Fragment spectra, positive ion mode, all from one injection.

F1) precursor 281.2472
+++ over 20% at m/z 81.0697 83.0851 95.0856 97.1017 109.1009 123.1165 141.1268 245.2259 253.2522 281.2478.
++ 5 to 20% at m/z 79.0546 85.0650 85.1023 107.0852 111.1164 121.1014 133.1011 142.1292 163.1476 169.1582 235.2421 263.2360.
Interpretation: Ion formula C18H33O2+; adduct and structure open. Elutes at 6.6 min.

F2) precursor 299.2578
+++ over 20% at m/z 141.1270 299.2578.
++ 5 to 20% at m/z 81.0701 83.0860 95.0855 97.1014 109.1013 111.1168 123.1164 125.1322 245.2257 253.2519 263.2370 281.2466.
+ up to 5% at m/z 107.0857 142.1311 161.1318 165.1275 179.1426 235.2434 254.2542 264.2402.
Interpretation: Ion formula C18H35O3+; adduct and structure open. Class: Fatty Acyls. Elutes at 6.6 min.

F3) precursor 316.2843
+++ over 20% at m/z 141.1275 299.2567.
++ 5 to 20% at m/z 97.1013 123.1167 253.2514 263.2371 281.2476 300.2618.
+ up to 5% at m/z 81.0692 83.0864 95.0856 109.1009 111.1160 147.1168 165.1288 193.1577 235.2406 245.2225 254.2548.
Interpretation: Likely formula C18H34O3 ([M+NH4]+, ion C18H38NO3+). Elutes at 6.6 min.
Candidates for C18H34O3 [M+NH4]+, with the chance of each: 10-Oxooctadecanoic acid, CCCCCCCCC(=O)CCCCCCCCC(=O)O, p=0.28 | FA 18:1+1O, CCCCCCCCC1OC1CCCCCCCC(=O)O, p=0.05 | something else, p=0.67

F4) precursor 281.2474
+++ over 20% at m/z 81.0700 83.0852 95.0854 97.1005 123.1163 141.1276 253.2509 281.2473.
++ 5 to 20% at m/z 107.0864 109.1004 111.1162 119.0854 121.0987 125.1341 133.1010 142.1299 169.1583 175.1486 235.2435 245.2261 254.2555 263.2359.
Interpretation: Ion formula C18H33O2+; adduct and structure open. Elutes at 6.6 min.

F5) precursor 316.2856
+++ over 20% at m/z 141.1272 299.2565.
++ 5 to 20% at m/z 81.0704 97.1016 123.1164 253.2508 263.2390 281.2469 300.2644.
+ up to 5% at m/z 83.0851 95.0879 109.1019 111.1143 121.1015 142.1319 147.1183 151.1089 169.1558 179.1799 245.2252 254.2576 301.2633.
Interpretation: Likely formula C18H34O3 ([M+NH4]+, ion C18H38NO3+). Elutes at 6.6 min.
Candidates for C18H34O3 [M+NH4]+, with the chance of each: 10-Oxooctadecanoic acid, CCCCCCCCC(=O)CCCCCCCCC(=O)O, p=0.28 | FA 18:1+1O, CCCCCCCCC1OC1CCCCCCCC(=O)O, p=0.05 | something else, p=0.67

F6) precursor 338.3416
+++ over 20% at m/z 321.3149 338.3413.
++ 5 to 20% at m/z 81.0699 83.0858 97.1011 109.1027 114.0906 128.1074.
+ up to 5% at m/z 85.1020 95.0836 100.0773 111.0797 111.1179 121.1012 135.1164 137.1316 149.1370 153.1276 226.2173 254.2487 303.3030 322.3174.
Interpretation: Likely formula C22H43NO ([M+H]+, ion C22H44NO+). Elutes at 8.3 min.

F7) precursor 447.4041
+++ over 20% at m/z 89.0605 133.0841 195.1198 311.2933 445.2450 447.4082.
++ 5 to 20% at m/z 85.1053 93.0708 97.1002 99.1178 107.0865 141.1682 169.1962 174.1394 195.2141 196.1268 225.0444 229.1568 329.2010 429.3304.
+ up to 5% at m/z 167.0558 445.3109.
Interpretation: No annotation. Elutes at 8.5 min.

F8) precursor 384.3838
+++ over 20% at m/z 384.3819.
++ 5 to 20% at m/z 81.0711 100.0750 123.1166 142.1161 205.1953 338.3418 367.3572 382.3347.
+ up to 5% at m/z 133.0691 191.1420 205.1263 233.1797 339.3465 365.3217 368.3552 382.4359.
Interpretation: Ion formula C24H50NO2+; adduct and structure open. Elutes at 8.6 min.

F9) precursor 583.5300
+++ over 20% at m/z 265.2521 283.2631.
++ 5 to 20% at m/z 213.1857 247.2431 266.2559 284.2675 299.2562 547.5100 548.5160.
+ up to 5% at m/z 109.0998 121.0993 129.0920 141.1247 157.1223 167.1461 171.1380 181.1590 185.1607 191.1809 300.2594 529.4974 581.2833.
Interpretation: Likely formula C36H70O5 ([M+H]+, ion C36H71O5+). Elutes at 9.6 min.
Candidates for C36H70O5 [M+H]+, with the chance of each: 12-(12-hydroxyoctadecanoyloxy)octadecanoic acid, CCCCCCC(O)CCCCCCCCCCC(=O)OC(CCCCCC)CCCCCCCCCCC(=O)O, p=0.13 | 12-(7-hydroxyoctadecanoyloxy)octadecanoic acid, CCCCCCCCCCCC(O)CCCCCC(=O)OC(CCCCCC)CCCCCCCCCCC(=O)O, p=0.06 | something else, p=0.81

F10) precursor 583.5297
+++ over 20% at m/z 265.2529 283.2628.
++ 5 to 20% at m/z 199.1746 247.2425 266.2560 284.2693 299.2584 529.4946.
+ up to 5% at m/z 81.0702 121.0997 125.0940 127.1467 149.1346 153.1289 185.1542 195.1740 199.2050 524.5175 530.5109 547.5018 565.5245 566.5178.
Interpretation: Likely formula C36H70O5 ([M+H]+, ion C36H71O5+). Elutes at 9.6 min.
Candidates for C36H70O5 [M+H]+, with the chance of each: 12-(12-hydroxyoctadecanoyloxy)octadecanoic acid, CCCCCCC(O)CCCCCCCCCCC(=O)OC(CCCCCC)CCCCCCCCCCC(=O)O, p=0.13 | 12-(7-hydroxyoctadecanoyloxy)octadecanoic acid, CCCCCCCCCCCC(O)CCCCCC(=O)OC(CCCCCC)CCCCCCCCCCC(=O)O, p=0.06 | something else, p=0.81

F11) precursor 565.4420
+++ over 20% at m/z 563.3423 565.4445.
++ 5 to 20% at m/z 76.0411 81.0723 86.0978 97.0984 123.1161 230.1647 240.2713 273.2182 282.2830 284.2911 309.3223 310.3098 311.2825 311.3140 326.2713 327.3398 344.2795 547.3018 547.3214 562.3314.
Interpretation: Unknown. Elutes at 9.8 min.

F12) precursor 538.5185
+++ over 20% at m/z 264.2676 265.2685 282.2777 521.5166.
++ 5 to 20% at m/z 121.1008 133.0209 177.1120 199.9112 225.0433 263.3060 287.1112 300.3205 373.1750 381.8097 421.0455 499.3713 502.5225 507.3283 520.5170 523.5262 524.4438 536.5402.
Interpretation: Cer 18:1;O2/16:0, C34H67NO3, [M+H]+; ceramide by its class-specific fragments. Elutes at 9.9 min.

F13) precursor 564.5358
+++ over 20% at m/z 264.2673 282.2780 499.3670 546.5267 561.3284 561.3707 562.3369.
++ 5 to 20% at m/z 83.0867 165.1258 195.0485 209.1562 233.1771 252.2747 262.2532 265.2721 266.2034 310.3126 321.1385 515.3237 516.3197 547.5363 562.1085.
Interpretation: Head-group and chain ions give ceramide: Cer 18:1;O2/18:1, C36H69NO3, [M+H]+. Elutes at 10.0 min.

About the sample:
Sample origin: Homo sapiens
Acquired on: maXis impact HD
Study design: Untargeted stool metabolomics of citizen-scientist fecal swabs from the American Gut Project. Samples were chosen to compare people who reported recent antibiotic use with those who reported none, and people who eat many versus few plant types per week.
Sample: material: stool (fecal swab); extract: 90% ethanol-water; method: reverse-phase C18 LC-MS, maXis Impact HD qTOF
Data set: American Gut Phase 1 - Metabolomics
